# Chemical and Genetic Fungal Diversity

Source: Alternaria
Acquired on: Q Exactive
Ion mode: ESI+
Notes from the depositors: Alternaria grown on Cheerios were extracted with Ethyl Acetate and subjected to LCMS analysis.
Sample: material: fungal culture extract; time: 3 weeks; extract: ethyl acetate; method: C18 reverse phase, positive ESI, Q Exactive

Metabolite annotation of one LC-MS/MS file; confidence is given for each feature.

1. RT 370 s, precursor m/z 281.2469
strong (>30%): 83.0854 [C6H11+ (loss of C12H22O2)] 69.0698 [C5H9+] 97.1010 [C7H13+ (loss of C11H20O2)] 81.0697 [C6H9+] 95.0853 [C7H11+ (loss of C11H22O2)] 109.1010 [C8H13+ (loss of C10H20O2)] 57.0701 [C4H9+] 55.0544 [C4H7+] 67.0542 [C5H7+] 71.0854 [C5H11+] 111.1166 [C8H15+ (loss of C10H18O2)] 245.2259 [C18H29+ (loss of 2 H2O)] 252.2681
medium (5-30%): 133.1009 [C10H13+ (loss of C8H20O2)] 147.1165 [C11H15+ (loss of C7H18O2)] 93.0697 [C7H9+ (loss of C11H24O2)] 263.2361 [C18H31O+ (loss of H2O)] 121.1009 264.2674 123.1165 [C9H15+ (loss of C9H18O2)] 107.0853 [C8H11+ (loss of C10H22O2)] 161.1321 119.0853 [C9H11+ (loss of C9H22O2)] 135.1166 [C10H15+ (loss of C8H18O2)] 56.0497 154.0497 85.1010 [C6H13+ (loss of C12H20O2)] 226.9506
Result: The ion is C18H33O2+. Estimated probability 1.00.

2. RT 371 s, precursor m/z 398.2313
strong (>30%): 398.2317 [precursor] 229.1946 [C17H25+ (loss of C7H7NO4)] 188.0550 343.1767 [C20H25NO4+•] 170.0443 [C7H8NO4+] 152.0339 [C7H6NO3+]
medium (5-30%): 173.1321 [C13H17+] 253.1946 [C19H25+ (loss of C5H7NO4)] 370.2366 [C23H32NO3+ (loss of CO)] 102.0548 [C4H8NO2+] 210.1119 [C11H16NO3+ (loss of C13H16O)] 84.0442 [C4H6NO+] 159.1165 [C12H15+] 227.1790 [C17H23+ (loss of C7H9NO4)] 201.1634 [C15H21+ (loss of C9H11NO4)] 126.0547 [C6H8NO2+] 380.2208 [C24H30NO3+ (loss of H2O)] 190.0859 [C11H12NO2+] 81.0697 [C6H9+] 161.1321 [C12H17+] 147.1165 [C11H15+] 354.2052 [C22H28NO3+ (loss of C2H4O)] 105.0697 [C8H9+] 199.1478 [C15H19+ (loss of C9H13NO4)] 69.0698 [C5H9+] 237.1632 [C18H21+ (loss of C6H11NO4)] 119.0853 [C9H11+] 213.1633 [C16H21+ (loss of C8H11NO4)]
Result: The ion is C24H32NO4+. Class: Pyrrolines. Estimated probability 0.94.

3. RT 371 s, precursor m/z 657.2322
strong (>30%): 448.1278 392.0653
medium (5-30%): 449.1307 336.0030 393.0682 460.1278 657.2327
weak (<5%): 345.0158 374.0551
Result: Not annotated.

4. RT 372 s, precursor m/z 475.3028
strong (>30%): 71.0855 [C5H11+] 475.3051 [precursor] 69.0699 [C5H9+] 71.0491 [C4H7O+] 241.1220 [C16H17O2+] 378.0497 457.2952 [C28H41O5+ (loss of H2O)] 434.1125 439.2834 [C28H39O4+ (loss of 2 H2O)] 83.0854 [C6H11+] 95.0853 [C7H11+] 81.0698 [C6H9+] 107.0853 [C8H11+] 149.1322 [C11H17+] 123.1166 [C9H15+] 121.1009
medium (5-30%): 203.1063 [C13H15O2+] 119.0854 [C9H11+] 109.1011 [C8H13+] 133.1008 [C10H13+] 331.2261 [C21H31O3+ (loss of C7H12O3)] 93.0697 [C7H9+] 402.2056 420.0968 191.1062 [C12H15O2+] 127.0750 [C7H11O2+] 313.2152 [C21H29O2+ (loss of C7H14O4)] 219.1016 [C13H15O3+]
Result: The ion is C28H43O6+. Estimated probability 0.97.

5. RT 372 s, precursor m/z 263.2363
strong (>30%): 263.2360 [precursor] 81.0697 [C6H9+ (loss of C12H22O)] 95.0853 [C7H11+ (loss of C11H20O)] 245.2259 [C18H29+ (loss of H2O)] 109.1010 [C8H13+ (loss of C10H18O)]
medium (5-30%): 67.0542 [C5H7+ (loss of C13H24O)] 123.1166 [C9H15+ (loss of C9H16O)] 121.1009 147.1166 [C11H15+ (loss of C7H16O)] 133.1010 [C10H13+ (loss of C8H18O)] 161.1323 [C12H17+ (loss of C6H14O)] 135.1166 [C10H15+ (loss of C8H16O)] 107.0853 [C8H11+ (loss of C10H20O)] 69.0699 [C5H9+ (loss of C13H22O)] 93.0697 [C7H9+ (loss of C11H22O)] 149.1323 [C11H17+ (loss of C7H14O)] 119.0854 [C9H11+ (loss of C9H20O)] 175.1479 [C13H19+ (loss of C5H12O)] 163.1477 [C12H19+ (loss of C6H12O)] 83.0853 [C6H11+ (loss of C12H20O)] 57.0701 [C4H9+] 137.1323 [C10H17+ (loss of C8H14O)] 105.0697 [C8H9+ (loss of C10H22O)] 165.1636 [C12H21+ (loss of C6H10O)] 151.1476 [C11H19+ (loss of C7H12O)] 71.0855 [C5H11+ (loss of C13H20O)] 245.1536 97.1012 [C7H13+ (loss of C11H18O)]
Result: The ion is C18H31O+. Estimated probability 1.00.

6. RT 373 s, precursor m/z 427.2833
strong (>30%): 367.2620 [C25H35O2+ (loss of C2H4O2)] 349.2516 [C25H33O+ (loss of C2H6O3)]
medium (5-30%): 213.1269 368.2654 350.2549 95.0853 [C7H11+] 427.2810 [precursor] 135.1166 [C10H15+] 321.2563 [C24H33+ (loss of C3H6O4)] 107.0853 [C8H11+] 109.1010 [C8H13+] 185.1321 [C14H17+] 81.0697 [C6H9+] 385.2725 201.1634 163.1478 [C12H19+] 231.1375 149.1321 [C11H17+] 121.1009 409.2713 119.0853 [C9H11+] 147.1165 [C11H15+] 93.0697 [C7H9+] 133.1008 [C10H13+] 339.2672 159.1164 [C12H15+] 161.1320 [C12H17+] 203.1791
Result: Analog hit: 1-Naphthalenepentanoic acid, decahydro-5-(methoxycarbonyl)-beta,5,8a-trimethyl-2-methylene- | C=C1CCC2C(C)(C(=O)OC)CCCC2(C)C1CCC(C)CC(=O)O | [M+H]+ | delta +76.0313 | +C6H4. Ion C27H39O4+, neutral C27H38O4. The formula is firmer than the structure.

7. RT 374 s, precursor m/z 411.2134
strong (>30%): 411.2131 [precursor] 351.1921 [C21H28NaO3+ (loss of C2H4O2)] 163.0362 [C7H8NaO3+]
medium (5-30%): 271.1663 [C16H24NaO2+ (loss of C7H8O3)] 350.2547 214.1070 352.1954 269.1895 [C19H25O+ (loss of C4H7NaO4)] 182.1172 85.0646 [C5H9O+] 322.2602
weak (<5%): 81.0698 [C6H9+] 394.2734 113.0595 [C6H9O2+] 95.0853 [C7H11+] 351.2535 119.0854 [C9H11+] 83.0101 109.1009 211.1458 133.1009 107.0854 272.1697 213.1631 145.1010 393.2762 147.1167 159.1165
Result: Likely formula C23H32O5 ([M+Na]+, ion C23H32NaO5+). Estimated probability 0.96.

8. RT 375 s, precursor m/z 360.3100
strong (>30%): 60.0445 [C2H6NO+] 360.3097 [precursor] 298.3096 [C19H40NO+ (loss of CH2O3)] 189.1634 [C14H21+ (loss of C6H21NO4)] 109.1010 [C8H13+] 102.0548 [C4H8NO2+] 282.2784 [C18H36NO+ (loss of C2H6O3)]
medium (5-30%): 311.1997 264.2680 [C18H34N+ (loss of C2H8O4)] 300.2891 [C18H38NO2+ (loss of C2H4O2)] 343.2267 95.0853 [C7H11+] 187.1478 [C14H19+ (loss of C6H23NO4)] 123.0438 [C7H7O2+] 342.2996 [C20H40NO3+ (loss of H2O)] 283.2046 325.2143 81.0697 [C6H9+] 147.1165 [C11H15+] 69.0698 [C5H9+] 121.1009 135.1165 [C10H15+] 145.1008 [C11H13+] 107.0853 [C8H11+] 201.1634 119.0853 [C9H11+] 293.1891 329.2104
Result: The ion is C20H42NO4+. Estimated probability 1.00.

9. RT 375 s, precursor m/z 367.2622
strong (>30%): 367.2619 [precursor] 349.2516 [C25H33O+ (loss of H2O)]
medium (5-30%): 213.1269 [C15H17O+ (loss of C10H18O)] 95.0853 [C7H11+] 135.1165 [C10H15+] 107.0853 [C8H11+] 109.1009 [C8H13+] 185.1320 [C14H17+ (loss of C11H18O2)] 350.2550 231.1374 [C15H19O2+ (loss of C10H16)] 81.0697 [C6H9+] 339.2669 [C24H35O+ (loss of CO)] 163.1476 [C12H19+]
weak (<5%): 119.0852 [C9H11+] 321.2572 [C24H33+ (loss of CH2O2)] 121.1009 159.1164 [C12H15+] 149.1321 [C11H17+] 93.0697 [C7H9+] 201.1633 [C15H21+ (loss of C10H14O2)] 147.1165 [C11H15+] 161.1319 [C12H17+] 133.1008 [C10H13+] 215.1787 [C16H23+ (loss of C9H12O2)] 157.1008 [C12H13+] 145.1009 [C11H13+] 171.1164 [C13H15+ (loss of C12H20O2)] 173.1320 [C13H17+ (loss of C12H18O2)]
Result: The ion is C25H35O2+. Estimated probability 1.00.

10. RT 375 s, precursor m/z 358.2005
strong (>30%): 191.1063 [C12H15O2+ (loss of C9H13NO2)]
medium (5-30%): 161.0956 [C11H13O+ (loss of C10H15NO3)] 272.0799 135.0801 [C9H11O+] 214.1069 [C10H16NO4+ (loss of C11H12)] 317.0801 109.1010 [C8H13+] 81.0698 [C6H9+] 340.2261 295.0960 192.1095 95.0853 [C7H11+] 145.1007 [C11H13+] 290.0902
weak (<5%): 170.1174 [C9H16NO2+ (loss of C12H12O2)] 149.1324 [C11H17+] 121.1010 340.2846 107.0853 [C8H11+] 133.1007 [C10H13+] 119.0854 [C9H11+] 93.0695 [C7H9+] 60.0445 309.1831 358.1996 [precursor] 123.0437 187.1478 147.1167
Result: Bisphenol A diglycidyl ether, CC(C)(c1ccc(OCC2CO2)cc1)c1ccc(OCC2CO2)cc1 or a close isomer (C21H24O4, [M+NH4]+). Estimated probability 0.92.
Possible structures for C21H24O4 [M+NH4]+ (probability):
Bisphenol A diglycidyl ether, CC(C)(c1ccc(OCC2CO2)cc1)c1ccc(OCC2CO2)cc1 (48%)
CC(C)(c1ccc(O)c(CC2CO2)c1)c1ccc(O)c(CC2CO2)c1 (7%)
CC(C)(c1ccc(OCC2CO2)cc1)c1ccc(OC2COC2)cc1 (3%)
not listed (42%)

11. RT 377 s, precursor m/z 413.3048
strong (>30%): 271.2050 [C19H27O+ (loss of C8H14O2)] 253.1945 [C19H25+ (loss of C8H16O3)] 413.3043 [precursor]
medium (5-30%): 157.1008 [C12H13+] 159.1165 [C12H15+] 147.1165 [C11H15+] 272.2085 121.1009 182.0809 395.2935 [C27H39O2+ (loss of H2O)] 254.1980 109.1010 [C8H13+] 107.0853 [C8H11+] 161.1321 [C12H17+] 133.1009 [C10H13+] 105.0697 [C8H9+] 113.0594 [C6H9O2+] 145.1009 [C11H13+] 171.1164 [C13H15+] 85.0646 [C5H9O+] 175.1112 [C12H15O+] 355.2621 [C24H35O2+ (loss of C3H6O)] 197.1321 [C15H17+] 95.0853 [C7H11+] 214.1068 81.0697 [C6H9+] 215.1790 [C16H23+ (loss of C11H18O3)] 213.1634 [C16H21+]
Result: The ion is C27H41O3+. Estimated probability 0.99.

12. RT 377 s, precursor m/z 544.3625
strong (>30%): 134.0445 [C4H8NO4+]
medium (5-30%): 88.0391 [C3H6NO2+] 116.0340 [C4H6NO3+] 74.0235 [C2H4NO2+] 69.0698 [C5H9+]
weak (<5%): 269.1902 119.0852 83.0853
Result: Tentative composition C32H50NO6+. Another ion of the same compound would help confirm this. Estimated probability 0.60.
